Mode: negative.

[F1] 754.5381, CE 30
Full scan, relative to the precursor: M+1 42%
[139.0678]=2
[168.0438]=8 (C4H11NO4P-)
[224.0694]=4
[241.2173]=28 (C15H29O2-)
[243.8661]=2
[251.2026]=6 (C16H27O2-)
[265.2174]=19 (C17H29O2-)
[267.2328]=33 (C17H31O2-)
[269.2490]=22 (C17H33O2-)
[277.2191]=8
[279.1929]=4
[279.2327]=100 (C18H31O2-)
[280.2391]=3
[281.2488]=9 (C18H33O2-)
[295.2640]=4 (C19H35O2-)
[305.2486]=72 (C20H33O2-)
[306.2536]=3
[466.2920]=4
[481.1771]=3
[492.3146]=3
[506.1281]=2
[754.5371]=13 (C42H77NO8P- precursor)
Likely formula C42H78NO8P ([M-H]-, ion C42H77NO8P-). Class: Glycerophospholipids. (p = 0.95). Eluted at 10.7 min.

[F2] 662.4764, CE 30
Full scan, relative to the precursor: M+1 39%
[140.0112]=6 (C2H7NO4P-)
[162.9636]=5
[213.1862]=14 (C13H25O2-)
[227.2020]=18 (C14H27O2-)
[241.1887]=3
[241.2172]=100 (C15H29O2-)
[241.2461]=9
[242.2206]=6
[255.2327]=35 (C16H31O2-)
[662.4667]=6
PE 15:0_15:0, C35H70NO8P, [M-H]-; phosphatidylethanolamine by its class-specific fragments. Eluted at 10.8 min.

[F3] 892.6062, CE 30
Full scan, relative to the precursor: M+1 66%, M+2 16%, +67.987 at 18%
[168.0429]=4 (C4H11NO4P-)
[224.0701]=2
[303.2332]=19 (C20H31O2-)
[305.2029]=3
[305.2485]=100 (C20H33O2-)
[306.2531]=6
[307.2641]=32 (C20H35O2-)
[530.3267]=5
[818.5687]=21 (C47H81NO8P- (C3H6O2 lost))
[819.5677]=3
Head-group and chain ions give phosphatidylcholine: PC 20:3_20:3, C48H84NO8P, [M+CH3COO]-. Eluted at 10.8 min.

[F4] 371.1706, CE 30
[59.0138]=100 (C2H3O2-)
[87.0085]=35 (C3H3O3-)
[310.3340]=23
Composition C18H27O8-; not identified further. (p = 0.92). Eluted at 10.8 min.

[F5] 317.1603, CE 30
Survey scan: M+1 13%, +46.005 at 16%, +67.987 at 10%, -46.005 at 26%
[59.0138]=100 (C2H3O2-)
[87.0089]=28 (C3H3O3-)
[91.0576]=14
[99.0452]=46 (C5H7O2-)
[113.0606]=24 (C6H9O2-)
[130.0911]=14
[145.1402]=16
[257.1363]=15
[317.1588]=17 (C15H25O7- precursor)
Composition C15H25O7-; not identified further. (p = 0.92). Eluted at 10.8 min.

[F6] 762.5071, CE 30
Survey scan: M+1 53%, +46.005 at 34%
[168.0102]=5
[257.2283]=24 (C19H29-)
[266.8439]=6
[281.2480]=72 (C18H33O2-)
[281.2800]=7
[287.2046]=14
[295.2637]=7 (C19H35O2-)
[301.2171]=100 (C20H29O2-)
[301.2571]=11
[302.2214]=8
[473.8176]=5
[478.2928]=12 (C23H45NO7P-)
[706.7232]=8
[762.5043]=10 (C43H73NO8P- precursor)
Likely formula C43H74NO8P ([M-H]-, ion C43H73NO8P-). Class: Glycerophospholipids. (p = 0.97). Eluted at 10.7 min.

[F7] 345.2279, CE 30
[59.0138]=100 (C2H3O2-)
[87.0090]=21 (C3H3O3-)
[113.0605]=12 (C6H9O2-)
[160.0035]=12
[318.9003]=11
Composition C18H33O6-; not identified further. (p = 0.97). Eluted at 10.8 min.

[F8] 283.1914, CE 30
[59.0134]=28 (C2H3O2-)
[83.0500]=34 (C5H7O-)
[111.0809]=25 (C7H11O- (C9H16O3 lost))
[185.0421]=22
[239.2008]=40 (C15H27O2- (CO2 lost))
[283.1929]=100 (C16H27O4- precursor)
Likely formula C16H28O4 ([M-H]-, ion C16H27O4-). (p = 0.90). Eluted at 10.8 min.
Ranked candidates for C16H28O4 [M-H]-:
10-Hexyl-11,12-dioxatricyclo[7.2.1.01,6]dodecane-2,3-diol, CCCCCCC1OC23OC1CCC2CCC(O)C3O: 29%
something else: 71%

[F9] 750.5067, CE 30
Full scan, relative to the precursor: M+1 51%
[78.9590]=5 (O3P-)
[140.0124]=9 (C2H7NO4P-)
[174.8442]=4
[196.0387]=6 (C5H11NO5P-)
[257.2289]=17
[267.2339]=10
[269.2488]=95 (C17H33O2-)
[270.2530]=6
[275.2018]=20 (C18H27O2-)
[289.2177]=7 (C19H29O2-)
[295.2654]=16
[301.2173]=100 (C20H29O2-)
[302.2220]=5
[303.2336]=14 (C20H31O2-)
[304.2369]=7
[378.9649]=4
[466.2952]=11
[475.6727]=4
[676.9831]=4
[750.5110]=17 (C42H73NO8P- precursor)
[M-H]- of PE 17:0_20:5, C42H74NO8P (rule-based lipid annotation). Eluted at 10.7 min.

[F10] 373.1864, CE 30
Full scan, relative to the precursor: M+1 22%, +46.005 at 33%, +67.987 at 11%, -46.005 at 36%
[54.9253]=16
[57.0345]=22 (C3H5O-)
[59.0137]=100 (C2H3O2-)
[73.0294]=23 (C3H5O2-)
[87.0086]=30 (C3H3O3-)
[113.0617]=19 (C6H9O2-)
Composition C18H29O8-; not identified further. (p = 0.98). Eluted at 10.7 min.

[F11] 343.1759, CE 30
[59.0138]=100 (C2H3O2-)
[87.0087]=36 (C3H3O3-)
[126.9375]=19
[232.8064]=20
Composition C17H27O7-; not identified further. (p = 0.99). Eluted at 10.7 min.

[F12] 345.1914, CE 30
[59.0138]=100 (C2H3O2-)
[70.8870]=14
[73.0297]=14 (C3H5O2-)
[87.0086]=28 (C3H3O3-)
[113.0611]=18 (C6H9O2-)
[126.8951]=13
[140.1778]=14
[285.1323]=14
Composition C17H29O7-; not identified further. (p = 0.99). Eluted at 10.8 min.

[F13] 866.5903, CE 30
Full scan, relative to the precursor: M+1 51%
[168.0434]=6 (C4H11NO4P-)
[224.0714]=3
[275.2007]=5 (C18H27O2-)
[279.2334]=3
[281.2485]=100 (C18H33O2-)
[282.2529]=7
[303.1890]=4
[303.2327]=83 (C20H31O2-)
[304.2381]=6
[305.2490]=8 (C20H33O2-)
[309.2803]=4 (C20H37O2-)
[358.9303]=2
[506.3275]=3
[528.3081]=3
[555.9067]=2
[610.1837]=2
[792.5512]=23
[793.5516]=4
Lipid: PC 18:1_20:4 (C46H82NO8P, [M+CH3COO]-). Double-bond positions are not determined. Eluted at 10.8 min.

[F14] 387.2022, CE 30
[55.9400]=15
[59.0137]=100 (C2H3O2-)
[87.0088]=18 (C3H3O3-)
[97.0662]=20 (C6H9O-)
[209.2541]=15
[290.2741]=15
[387.1992]=43 (C19H31O8- precursor)
Composition C19H31O8-; not identified further. (p = 0.99). Eluted at 10.7 min.

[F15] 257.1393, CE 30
[57.0346]=38 (C3H5O-)
[73.0293]=32 (C3H5O2- (C10H16O3 lost))
[87.0091]=34 (C3H3O3- (C10H18O2 lost))
[106.8772]=25
[257.1402]=100 (C13H21O5- precursor)
Composition C13H21O5-; not identified further. (p = 0.97). Eluted at 10.8 min.

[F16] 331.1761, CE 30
[59.0139]=100 (C2H3O2-)
[77.9194]=7
[87.0085]=11 (C3H3O3-)
[187.9315]=7
[245.8498]=8
[271.1185]=11 (C13H19O6- (C3H8O lost))
[316.6558]=7
[331.1764]=14 (C16H27O7- precursor)
Composition C16H27O7-; not identified further. (p = 0.98). Eluted at 10.8 min.

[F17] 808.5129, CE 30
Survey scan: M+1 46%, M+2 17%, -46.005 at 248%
[152.9959]=63 (C3H6O5P-)
[283.2646]=100 (C18H35O2-)
[301.2203]=26
[339.2193]=14 (C22H29NO2-•)
[419.2576]=53 (C21H40O6P-)
[721.4884]=21
Composition C44H75NO10P-; not identified further. (p = 1.00). Eluted at 10.8 min.

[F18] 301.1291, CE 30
[59.0137]=100 (C2H3O2-)
[87.0091]=23 (C3H3O3-)
[87.0452]=18 (C4H7O2-)
[99.0450]=21 (C5H7O2-)
[102.9169]=18
[184.0532]=18 (C12H8O2-•)
[192.9837]=19
[264.2302]=16
[276.8442]=16
[301.1280]=26 (C14H21O7- precursor)
Composition C14H21O7-; not identified further. (p = 0.99). Eluted at 10.8 min.

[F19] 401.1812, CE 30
[59.0139]=100 (C2H3O2-)
[87.0084]=18 (C3H3O3-)
[113.0615]=19 (C6H9O2-)
[174.9199]=16
Composition C19H29O9-; not identified further. (p = 0.98). Eluted at 10.8 min.

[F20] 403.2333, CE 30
[52.9022]=14
[57.0346]=20 (C3H5O-)
[59.0137]=100 (C2H3O2-)
[113.0606]=32 (C6H9O2-)
[232.9911]=18
[265.1979]=16
[353.3652]=16
Composition C20H35O8-; not identified further. (p = 0.99). Eluted at 10.8 min.

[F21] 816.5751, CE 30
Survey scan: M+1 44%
[168.0430]=12 (C4H11NO4P-)
[253.2170]=100 (C16H29O2-)
[254.2205]=70
[255.2218]=23
[267.2360]=5
[268.2355]=5
[281.2488]=92 (C18H33O2-)
[282.2521]=92
[283.2556]=31
[283.2901]=5
[303.2337]=21 (C20H31O2-)
[305.2488]=75 (C20H33O2-)
[306.2531]=7
[307.2643]=25 (C20H35O2-)
[362.7715]=5
[507.3267]=6
[743.5528]=14
[744.5420]=56
[745.5518]=6
Likely formula C42H80NO8P ([M+CH3COO]-, ion C44H83NO10P-). Class: Glycerophospholipids. (p = 0.92). Eluted at 10.8 min.

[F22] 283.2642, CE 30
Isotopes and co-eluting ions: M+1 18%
[57.0344]=1 (C3H5O-)
[83.0499]=1 (C5H7O-)
[99.0451]=1 (C5H7O2- (C13H28 lost))
[239.1652]=1
[239.2012]=1 (C15H27O2- (C3H8 lost))
[283.2641]=100 (C18H35O2- precursor)
Likely formula C18H36O2 ([M-H]-, ion C18H35O2-). (p = 0.96). Eluted at 10.8 min.

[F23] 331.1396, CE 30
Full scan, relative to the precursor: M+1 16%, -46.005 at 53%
[59.0138]=100 (C2H3O2-)
[63.9798]=9
[87.0090]=9 (C3H3O3-)
[271.1196]=11 (C13H19O6- (C2H4O2 lost))
[294.2408]=8
Composition C15H23O8-; not identified further. (p = 0.99). Eluted at 10.8 min.

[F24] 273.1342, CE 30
[57.0344]=19 (C3H5O-)
[59.0139]=87 (C2H3O2-)
[87.0089]=75 (C3H3O3- (C10H18O3 lost))
[113.0609]=39 (C6H9O2- (C7H12O4 lost))
[169.0868]=26 (C9H13O3- (C4H8O3 lost))
[213.0760]=86 (C10H13O5- (C3H8O lost))
[273.1355]=100 (C13H21O6- precursor)
Composition C13H21O6-; not identified further. (p = 1.00). Eluted at 10.8 min.

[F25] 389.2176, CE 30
[59.0138]=100 (C2H3O2-)
[87.0089]=9 (C3H3O3-)
[99.0457]=6 (C5H7O2-)
[313.1554]=5
Composition C19H33O8-; not identified further. (p = 0.95). Eluted at 10.8 min.

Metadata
Sample origin: Caenorhabditis elegans
Mass spectrometer: Thermo Orbitrap ID-X Tribrid
Run details: material: whole worms (day 1 adults); time: day 1 adult; method: negative mode lipidomics, C18; medium: NGM plates with OP50, 51 mM NaCl; genotype: wild type; sample source: C.Elegans tissue
Title: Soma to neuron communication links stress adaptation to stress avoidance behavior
